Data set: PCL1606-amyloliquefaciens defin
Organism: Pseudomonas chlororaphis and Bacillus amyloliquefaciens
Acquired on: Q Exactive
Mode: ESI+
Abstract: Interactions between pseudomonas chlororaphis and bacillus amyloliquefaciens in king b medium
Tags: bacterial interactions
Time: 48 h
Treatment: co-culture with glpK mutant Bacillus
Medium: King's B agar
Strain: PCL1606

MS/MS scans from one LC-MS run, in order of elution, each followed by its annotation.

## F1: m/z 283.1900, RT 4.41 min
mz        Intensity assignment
85.1013   41        C6H13+
97.0649   86        C6H9O+
111.0441  38
153.0911  264       C9H13O2+
209.1902  80        C14H25O+ (C2H2O3 lost)
237.1851  636       C15H25O2+ (CH2O2 lost)
265.1798  1000      C16H25O3+ (H2O lost)
283.1901  32        precursor
Assignment: Likely formula C16H26O4 ([M+H]+, ion C16H27O4+).

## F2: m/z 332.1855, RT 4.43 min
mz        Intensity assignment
106.0500  575       C3H8NO3+
117.0701  212       C9H9+
129.0700  324       C10H9+
143.0856  900       C11H11+
157.1016  150       C12H13+
167.0856  165       C13H11+
185.0964  149       C13H13O+
199.1483  208       C15H19+
209.1327  992       C16H17+
227.1434  1000      C16H19O+
Assignment: Composition C19H26NO4+; not identified further. Likely class: Carboxylic acids and derivatives.

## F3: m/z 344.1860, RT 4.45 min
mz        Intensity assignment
102.0550  79        C4H8NO2+
120.0657  153       C4H10NO3+
140.0704  113       C7H10NO2+
141.0696  138       C11H9+
155.0854  132       C12H11+
169.1008  105       C13H13+
186.0758  143       C8H12NO4+
197.1325  340       C15H17+
207.1169  144       C16H15+
225.1277  1000      C16H17O+
Assignment: Best ion formula, uncertain: C20H26NO4+.

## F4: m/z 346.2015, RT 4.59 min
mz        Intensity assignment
102.0551  336       C4H8NO2+
117.0699  166       C9H9+
120.0656  604       C4H10NO3+
129.0699  313       C10H9+
143.0855  953       C11H11+
157.1018  164       C12H13+
167.0853  161       C13H11+
199.1488  252       C15H19+
209.1326  1000      C16H17+
227.1432  773       C16H19O+
Assignment: Composition C20H28NO4+; not identified further. Likely class: Carboxylic acids and derivatives.

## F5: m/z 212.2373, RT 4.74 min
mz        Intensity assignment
83.0857   356       C6H11+
85.1013   15        C6H13+
88.9527   84
97.1013   239       C7H13+
106.9629  15
111.1169  53        C8H15+
129.9790  12
147.9894  21
212.2373  1000      precursor
Assignment: Composition C14H30N+; not identified further.
